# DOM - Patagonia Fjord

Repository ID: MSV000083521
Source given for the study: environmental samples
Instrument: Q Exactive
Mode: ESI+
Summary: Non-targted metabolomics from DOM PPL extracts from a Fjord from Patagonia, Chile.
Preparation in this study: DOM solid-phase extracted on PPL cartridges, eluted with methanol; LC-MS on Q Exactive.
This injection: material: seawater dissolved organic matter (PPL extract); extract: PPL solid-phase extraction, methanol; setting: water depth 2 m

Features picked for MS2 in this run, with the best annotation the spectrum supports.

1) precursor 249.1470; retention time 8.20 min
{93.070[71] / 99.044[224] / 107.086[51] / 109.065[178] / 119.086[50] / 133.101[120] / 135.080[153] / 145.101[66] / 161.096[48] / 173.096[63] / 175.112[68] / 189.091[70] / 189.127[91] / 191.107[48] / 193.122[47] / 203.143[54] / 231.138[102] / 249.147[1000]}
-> The ion is C13H22NaO3+. This ion alone may not settle the call.
Peak formulas, by exact mass: m/z 93.070 C7H9+; m/z 99.044 C5H7O2+; m/z 107.086 C8H11+; m/z 109.065 C7H9O+; m/z 119.086 C9H11+; m/z 145.101 C11H13+; m/z 161.096 C11H13O+ (loss of C2H9NaO2); m/z 175.112 C12H15O+ (loss of CH7NaO2); m/z 189.127 C13H17O+ (loss of H5NaO2); m/z 193.122 C12H17O2+ (loss of CH5NaO); m/z 249.147 precursor

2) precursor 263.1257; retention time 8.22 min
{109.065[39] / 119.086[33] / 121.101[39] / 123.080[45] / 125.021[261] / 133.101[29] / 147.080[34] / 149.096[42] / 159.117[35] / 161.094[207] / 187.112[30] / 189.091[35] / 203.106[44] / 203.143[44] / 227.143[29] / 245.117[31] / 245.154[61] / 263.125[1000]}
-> C13H20NaO4+; most likely C13H20O4 as [M+Na]+. No structure assigned.
Peak formulas, by exact mass: m/z 109.065 C7H9O+; m/z 119.086 C9H11+; m/z 125.021 C4H6NaO3+; m/z 147.080 C10H11O+; m/z 159.117 C12H15+; m/z 161.094 C9H14NaO+; m/z 187.112 C13H15O+ (loss of H5NaO3); m/z 189.091 C12H13O2+ (loss of CH7NaO2); m/z 203.106 C13H15O2+ (loss of H5NaO2); m/z 263.125 precursor

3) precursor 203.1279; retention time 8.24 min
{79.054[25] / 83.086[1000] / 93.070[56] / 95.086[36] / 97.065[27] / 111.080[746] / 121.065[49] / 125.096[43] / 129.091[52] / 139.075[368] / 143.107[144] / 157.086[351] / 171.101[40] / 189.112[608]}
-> C10H19O4+; most likely C10H18O4 as [M+H]+. No structure assigned. Likely class: Fatty Acyls.
Chance of each structure for C10H18O4 [M+H]+: 8-ethoxy-8-oxooctanoic acid, CCOC(=O)CCCCCCC(=O)O (0.18); Dimethyl suberate, COC(=O)CCCCCCC(=O)OC (0.13); Sebacic acid, O=C(O)CCCCCCCCC(=O)O (0.09); COC(=O)CCCCCCCC(=O)O (0.08); other (0.52)
Peak formulas, by exact mass: m/z 83.086 C6H11+; m/z 93.070 C7H9+; m/z 111.080 C7H11O+ (loss of C3H8O3); m/z 121.065 C8H9O+ (loss of C2H10O3); m/z 125.096 C8H13O+ (loss of C2H6O3); m/z 129.091 C7H13O2+ (loss of C3H6O2); m/z 139.075 C8H11O2+ (loss of C2H8O2); m/z 143.107 C8H15O2+ (loss of C2H4O2); m/z 157.086 C8H13O3+ (loss of C2H6O); m/z 189.112 C9H17O4+ (loss of CH2)

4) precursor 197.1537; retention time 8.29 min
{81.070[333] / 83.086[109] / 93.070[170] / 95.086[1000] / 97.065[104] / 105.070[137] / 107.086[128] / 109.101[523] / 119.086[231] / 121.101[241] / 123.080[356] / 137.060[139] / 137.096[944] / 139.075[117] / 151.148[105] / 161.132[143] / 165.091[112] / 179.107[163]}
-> The ion is C12H21O2+.
Peak formulas, by exact mass: m/z 81.070 C6H9+; m/z 83.086 C6H11+; m/z 93.070 C7H9+; m/z 95.086 C7H11+; m/z 97.065 C6H9O+; m/z 105.070 C8H9+ (loss of C4H12O2); m/z 107.086 C8H11+ (loss of C4H10O2); m/z 109.101 C8H13+ (loss of C4H8O2); m/z 119.086 C9H11+ (loss of C3H10O2); m/z 137.096 C9H13O+ (loss of C3H8O); m/z 139.075 C8H11O2+ (loss of C4H10); m/z 151.148 C11H19+ (loss of CH2O2); m/z 161.132 C12H17+ (loss of 2 H2O)

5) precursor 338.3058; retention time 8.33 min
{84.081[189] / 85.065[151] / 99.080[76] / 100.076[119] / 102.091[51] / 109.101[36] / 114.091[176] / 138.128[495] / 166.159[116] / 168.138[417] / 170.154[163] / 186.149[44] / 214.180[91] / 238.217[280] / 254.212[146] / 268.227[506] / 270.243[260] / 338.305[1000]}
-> The ion is C21H40NO2+.
Peak formulas, by exact mass: m/z 84.081 C5H10N+; m/z 85.065 C5H9O+; m/z 99.080 C6H11O+; m/z 100.076 C5H10NO+; m/z 102.091 C5H12NO+; m/z 109.101 C8H13+; m/z 114.091 C6H12NO+; m/z 138.128 C9H16N+; m/z 166.159 C11H20N+; m/z 168.138 C10H18NO+; m/z 170.154 C10H20NO+; m/z 186.149 C10H20NO2+; m/z 214.180 C12H24NO2+; m/z 238.217 C15H28NO+; m/z 254.212 C15H28NO2+ (loss of C6H12); m/z 268.227 C16H30NO2+ (loss of C5H10); m/z 270.243 C16H32NO2+ (loss of C5H8); m/z 338.305 precursor

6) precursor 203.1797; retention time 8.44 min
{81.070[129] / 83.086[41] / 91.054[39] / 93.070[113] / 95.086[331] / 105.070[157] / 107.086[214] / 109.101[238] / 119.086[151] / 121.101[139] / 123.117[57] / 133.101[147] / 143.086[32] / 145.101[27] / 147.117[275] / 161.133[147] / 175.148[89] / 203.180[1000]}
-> The ion is C15H23+.
Peak formulas, by exact mass: m/z 81.070 C6H9+; m/z 83.086 C6H11+; m/z 91.054 C7H7+; m/z 93.070 C7H9+; m/z 95.086 C7H11+; m/z 105.070 C8H9+ (loss of C7H14); m/z 107.086 C8H11+ (loss of C7H12); m/z 109.101 C8H13+ (loss of C7H10); m/z 119.086 C9H11+ (loss of C6H12); m/z 123.117 C9H15+ (loss of C6H8); m/z 145.101 C11H13+ (loss of C4H10); m/z 147.117 C11H15+ (loss of C4H8); m/z 161.133 C12H17+ (loss of C3H6); m/z 175.148 C13H19+ (loss of C2H4); m/z 203.180 precursor

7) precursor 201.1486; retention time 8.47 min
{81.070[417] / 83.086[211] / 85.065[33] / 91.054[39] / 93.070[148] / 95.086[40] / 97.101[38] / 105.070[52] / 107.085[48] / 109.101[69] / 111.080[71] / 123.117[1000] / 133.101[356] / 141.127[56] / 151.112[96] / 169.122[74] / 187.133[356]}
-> The ion is C11H21O3+. Likely class: Fatty Acyls.
Peak formulas, by exact mass: m/z 81.070 C6H9+; m/z 83.086 C6H11+; m/z 93.070 C7H9+; m/z 95.086 C7H11+; m/z 105.070 C8H9+ (loss of C3H12O3); m/z 107.085 C8H11+ (loss of C3H10O3); m/z 109.101 C8H13+ (loss of C3H8O3); m/z 111.080 C7H11O+ (loss of C4H10O2); m/z 123.117 C9H15+ (loss of C2H6O3); m/z 141.127 C9H17O+ (loss of C2H4O2); m/z 151.112 C10H15O+ (loss of CH6O2); m/z 169.122 C10H17O2+ (loss of CH4O); m/z 187.133 C10H19O3+ (loss of CH2)

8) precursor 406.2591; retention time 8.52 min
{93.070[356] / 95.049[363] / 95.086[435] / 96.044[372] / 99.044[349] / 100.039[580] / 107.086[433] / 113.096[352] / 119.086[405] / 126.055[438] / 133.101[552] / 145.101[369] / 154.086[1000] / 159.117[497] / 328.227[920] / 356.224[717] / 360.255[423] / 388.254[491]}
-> The ion is C23H36NO5+.
Peak formulas, by exact mass: m/z 93.070 C7H9+; m/z 95.049 C6H7O+; m/z 95.086 C7H11+; m/z 96.044 C5H6NO+; m/z 99.044 C5H7O2+; m/z 100.039 C4H6NO2+; m/z 107.086 C8H11+; m/z 113.096 C7H13O+; m/z 119.086 C9H11+; m/z 126.055 C6H8NO2+; m/z 145.101 C11H13+; m/z 154.086 C8H12NO2+; m/z 159.117 C12H15+; m/z 328.227 C21H30NO2+ (loss of C2H6O3)

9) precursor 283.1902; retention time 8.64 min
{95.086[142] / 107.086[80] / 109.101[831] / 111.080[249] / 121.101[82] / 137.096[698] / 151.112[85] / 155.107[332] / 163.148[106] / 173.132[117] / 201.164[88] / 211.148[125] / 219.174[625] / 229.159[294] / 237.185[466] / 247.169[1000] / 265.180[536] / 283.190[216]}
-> The ion is C16H27O4+.
Peak formulas, by exact mass: m/z 95.086 C7H11+; m/z 107.086 C8H11+; m/z 109.101 C8H13+; m/z 111.080 C7H11O+; m/z 137.096 C9H13O+; m/z 151.112 C10H15O+; m/z 155.107 C9H15O2+; m/z 163.148 C12H19+; m/z 173.132 C13H17+; m/z 201.164 C15H21+ (loss of CH6O4); m/z 211.148 C16H19+ (loss of H8O4); m/z 219.174 C15H23O+ (loss of CH2O2 + H2O); m/z 229.159 C16H21O+ (loss of 3 H2O); m/z 237.185 C15H25O2+ (loss of CH2O2); m/z 247.169 C16H23O2+ (loss of 2 H2O); m/z 265.180 C16H25O3+ (loss of H2O); m/z 283.190 precursor

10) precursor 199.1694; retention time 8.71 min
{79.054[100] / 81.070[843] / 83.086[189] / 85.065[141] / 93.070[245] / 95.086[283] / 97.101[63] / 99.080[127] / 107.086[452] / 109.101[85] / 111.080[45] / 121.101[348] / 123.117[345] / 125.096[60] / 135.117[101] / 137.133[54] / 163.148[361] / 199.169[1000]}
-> The ion is C12H23O2+.
Peak formulas, by exact mass: m/z 79.054 C6H7+; m/z 81.070 C6H9+; m/z 83.086 C6H11+; m/z 85.065 C5H9O+; m/z 93.070 C7H9+; m/z 95.086 C7H11+; m/z 97.101 C7H13+; m/z 99.080 C6H11O+; m/z 107.086 C8H11+ (loss of C4H12O2); m/z 109.101 C8H13+ (loss of C4H10O2); m/z 111.080 C7H11O+ (loss of C5H12O); m/z 123.117 C9H15+ (loss of C3H8O2); m/z 125.096 C8H13O+ (loss of C4H10O); m/z 135.117 C10H15+ (loss of C2H8O2); m/z 137.133 C10H17+ (loss of C2H6O2); m/z 163.148 C12H19+ (loss of 2 H2O); m/z 199.169 precursor

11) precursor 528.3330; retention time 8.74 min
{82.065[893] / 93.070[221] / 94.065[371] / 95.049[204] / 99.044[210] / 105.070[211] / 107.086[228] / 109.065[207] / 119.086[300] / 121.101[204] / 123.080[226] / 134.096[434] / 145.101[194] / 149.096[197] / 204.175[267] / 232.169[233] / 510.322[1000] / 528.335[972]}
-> The ion is C31H46NO6+.
Peak formulas, by exact mass: m/z 82.065 C5H8N+; m/z 93.070 C7H9+; m/z 94.065 C6H8N+; m/z 95.049 C6H7O+; m/z 99.044 C5H7O2+; m/z 105.070 C8H9+; m/z 107.086 C8H11+; m/z 109.065 C7H9O+; m/z 119.086 C9H11+; m/z 134.096 C9H12N+; m/z 145.101 C11H13+; m/z 204.175 C14H22N+; m/z 232.169 C15H22NO+; m/z 510.322 C31H44NO5+ (loss of H2O); m/z 528.335 precursor

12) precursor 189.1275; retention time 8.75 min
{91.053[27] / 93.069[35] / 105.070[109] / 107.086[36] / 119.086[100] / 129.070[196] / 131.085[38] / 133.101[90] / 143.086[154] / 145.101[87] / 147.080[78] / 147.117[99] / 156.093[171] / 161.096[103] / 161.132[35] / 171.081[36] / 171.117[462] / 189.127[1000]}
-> The ion is C13H17O+.
Peak formulas, by exact mass: m/z 105.070 C8H9+ (loss of C5H8O); m/z 107.086 C8H11+ (loss of C5H6O); m/z 119.086 C9H11+ (loss of C4H6O); m/z 129.070 C10H9+ (loss of C3H8O); m/z 131.085 C10H11+ (loss of C3H6O); m/z 143.086 C11H11+ (loss of C2H6O); m/z 145.101 C11H13+ (loss of C2H4O); m/z 147.080 C10H11O+ (loss of C3H6); m/z 147.117 C11H15+ (loss of C2H2O); m/z 156.093 C12H12+•; m/z 161.096 C11H13O+ (loss of C2H4); m/z 161.132 C12H17+ (loss of CO); m/z 171.117 C13H15+ (loss of H2O); m/z 189.127 precursor

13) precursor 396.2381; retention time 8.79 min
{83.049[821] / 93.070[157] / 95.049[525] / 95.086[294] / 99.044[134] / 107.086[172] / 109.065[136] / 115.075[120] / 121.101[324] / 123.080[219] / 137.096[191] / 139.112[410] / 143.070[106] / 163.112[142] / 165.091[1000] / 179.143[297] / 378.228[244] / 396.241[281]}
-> The ion is C21H34NO6+.
Peak formulas, by exact mass: m/z 83.049 C5H7O+; m/z 93.070 C7H9+; m/z 95.049 C6H7O+; m/z 95.086 C7H11+; m/z 99.044 C5H7O2+; m/z 107.086 C8H11+; m/z 109.065 C7H9O+; m/z 115.075 C6H11O2+; m/z 137.096 C9H13O+; m/z 139.112 C9H15O+; m/z 143.070 C7H11O3+; m/z 163.112 C11H15O+; m/z 165.091 C10H13O2+; m/z 179.143 C12H19O+; m/z 378.228 C21H32NO5+ (loss of H2O); m/z 396.241 precursor

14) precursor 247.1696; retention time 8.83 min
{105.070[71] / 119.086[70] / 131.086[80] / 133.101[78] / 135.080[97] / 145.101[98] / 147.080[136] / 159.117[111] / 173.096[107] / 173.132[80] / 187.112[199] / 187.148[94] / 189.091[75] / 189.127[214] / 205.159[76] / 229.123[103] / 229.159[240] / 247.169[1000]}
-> The ion is C16H23O2+.
Peak formulas, by exact mass: m/z 105.070 C8H9+; m/z 119.086 C9H11+; m/z 131.086 C10H11+; m/z 145.101 C11H13+; m/z 147.080 C10H11O+; m/z 159.117 C12H15+ (loss of C4H8O2); m/z 173.096 C12H13O+ (loss of C4H10O); m/z 173.132 C13H17+ (loss of C3H6O2); m/z 187.112 C13H15O+ (loss of C3H8O); m/z 187.148 C14H19+ (loss of C2H4O2); m/z 189.091 C12H13O2+ (loss of C4H10); m/z 189.127 C13H17O+ (loss of C3H6O); m/z 205.159 C14H21O+ (loss of C2H2O); m/z 229.159 C16H21O+ (loss of H2O); m/z 247.169 precursor

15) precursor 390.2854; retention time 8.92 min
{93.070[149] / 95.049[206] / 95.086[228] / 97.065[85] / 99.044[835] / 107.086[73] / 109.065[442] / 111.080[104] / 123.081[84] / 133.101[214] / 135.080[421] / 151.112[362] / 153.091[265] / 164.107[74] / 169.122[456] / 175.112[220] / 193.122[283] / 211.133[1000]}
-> C20H40NO6+; most likely C20H36O6 as [M+NH4]+. No structure assigned.
Peak formulas, by exact mass: m/z 93.070 C7H9+; m/z 95.049 C6H7O+; m/z 95.086 C7H11+; m/z 97.065 C6H9O+; m/z 99.044 C5H7O2+; m/z 107.086 C8H11+; m/z 109.065 C7H9O+; m/z 111.080 C7H11O+; m/z 151.112 C10H15O+; m/z 153.091 C9H13O2+; m/z 164.107 C10H14NO+; m/z 169.122 C10H17O2+; m/z 175.112 C12H15O+; m/z 193.122 C12H17O2+; m/z 211.133 C12H19O3+

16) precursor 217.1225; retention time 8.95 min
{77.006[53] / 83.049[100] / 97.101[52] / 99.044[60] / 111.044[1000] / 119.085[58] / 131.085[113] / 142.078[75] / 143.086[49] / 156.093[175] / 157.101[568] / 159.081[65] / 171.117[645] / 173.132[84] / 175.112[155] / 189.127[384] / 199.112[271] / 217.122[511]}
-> The ion is C14H17O2+.
Peak formulas, by exact mass: m/z 83.049 C5H7O+; m/z 97.101 C7H13+; m/z 99.044 C5H7O2+; m/z 111.044 C6H7O2+; m/z 119.085 C9H11+ (loss of C5H6O2); m/z 131.085 C10H11+ (loss of C4H6O2); m/z 143.086 C11H11+ (loss of C3H6O2); m/z 156.093 C12H12+•; m/z 157.101 C12H13+ (loss of C2H4O2); m/z 159.081 C11H11O+ (loss of C3H6O); m/z 171.117 C13H15+ (loss of CH2O2); m/z 173.132 C13H17+ (loss of CO2); m/z 175.112 C12H15O+ (loss of C2H2O); m/z 189.127 C13H17O+ (loss of CO); m/z 199.112 C14H15O+ (loss of H2O); m/z 217.122 precursor

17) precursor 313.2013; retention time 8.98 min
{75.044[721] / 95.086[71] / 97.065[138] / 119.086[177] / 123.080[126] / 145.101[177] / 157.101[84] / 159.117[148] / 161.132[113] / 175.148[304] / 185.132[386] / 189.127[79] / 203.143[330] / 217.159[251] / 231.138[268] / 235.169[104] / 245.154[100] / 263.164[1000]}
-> The ion is C17H29O5+.
Peak formulas, by exact mass: m/z 75.044 C3H7O2+; m/z 95.086 C7H11+; m/z 97.065 C6H9O+; m/z 119.086 C9H11+; m/z 145.101 C11H13+; m/z 157.101 C12H13+; m/z 159.117 C12H15+; m/z 161.132 C12H17+; m/z 175.148 C13H19+; m/z 185.132 C14H17+; m/z 203.143 C14H19O+; m/z 217.159 C15H21O+ (loss of C2H8O4); m/z 231.138 C15H19O2+ (loss of C2H10O3); m/z 235.169 C15H23O2+ (loss of C2H6O3); m/z 245.154 C16H21O2+ (loss of CH8O3); m/z 263.164 C16H23O3+ (loss of CH6O2)

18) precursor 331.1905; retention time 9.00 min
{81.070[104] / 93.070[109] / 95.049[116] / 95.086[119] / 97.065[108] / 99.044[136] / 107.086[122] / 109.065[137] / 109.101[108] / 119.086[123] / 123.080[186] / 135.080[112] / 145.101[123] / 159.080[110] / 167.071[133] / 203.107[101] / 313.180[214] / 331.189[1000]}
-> The ion is C20H27O4+.
Peak formulas, by exact mass: m/z 81.070 C6H9+; m/z 93.070 C7H9+; m/z 95.049 C6H7O+; m/z 95.086 C7H11+; m/z 97.065 C6H9O+; m/z 99.044 C5H7O2+; m/z 107.086 C8H11+; m/z 109.065 C7H9O+; m/z 109.101 C8H13+; m/z 119.086 C9H11+; m/z 145.101 C11H13+; m/z 159.080 C11H11O+; m/z 167.071 C9H11O3+; m/z 203.107 C13H15O2+; m/z 313.180 C20H25O3+ (loss of H2O); m/z 331.189 precursor

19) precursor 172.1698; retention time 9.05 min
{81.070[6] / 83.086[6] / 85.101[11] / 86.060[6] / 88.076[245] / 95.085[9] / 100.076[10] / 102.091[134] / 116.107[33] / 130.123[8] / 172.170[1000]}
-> C10H22NO+; most likely C10H21NO as [M+H]+. No structure assigned.
Chance of each structure for C10H21NO [M+H]+: Decanamide, CCCCCCCCCC(N)=O (0.20); other (0.80)
Peak formulas, by exact mass: m/z 85.101 C6H13+ (loss of C4H9NO); m/z 88.076 C4H10NO+ (loss of C6H12); m/z 100.076 C5H10NO+ (loss of C5H12); m/z 102.091 C5H12NO+ (loss of C5H10); m/z 116.107 C6H14NO+ (loss of C4H8); m/z 172.170 precursor

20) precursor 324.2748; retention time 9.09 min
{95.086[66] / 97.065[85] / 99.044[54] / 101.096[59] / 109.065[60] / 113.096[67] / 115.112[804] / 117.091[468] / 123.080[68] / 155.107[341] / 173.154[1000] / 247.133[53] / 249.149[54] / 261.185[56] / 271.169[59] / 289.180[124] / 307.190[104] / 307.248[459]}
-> C16H38NO5+; most likely C16H34O5 as [M+NH4]+. No structure assigned. Likely class: Organooxygen compounds.
Chance of each structure for C16H34O5 [M+NH4]+: CCCCOCC(C)OCC(C)OCC(C)OCC(C)O (0.45); 3-[3-[3-(3-butoxypropoxy)propoxy]propoxy]propan-1-ol, CCCCOCCCOCCCOCCCOCCCO (0.16); 2-[2-[2-(2-butoxypropoxy)propoxy]propoxy]propan-1-ol, CCCCOC(C)COC(C)COC(C)COC(C)CO (0.04); other (0.35)
Peak formulas, by exact mass: m/z 95.086 C7H11+; m/z 97.065 C6H9O+; m/z 99.044 C5H7O2+; m/z 101.096 C6H13O+; m/z 109.065 C7H9O+; m/z 113.096 C7H13O+; m/z 115.112 C7H15O+; m/z 117.091 C6H13O2+; m/z 155.107 C9H15O2+; m/z 173.154 C10H21O2+; m/z 307.248 C16H35O5+ (loss of NH3)
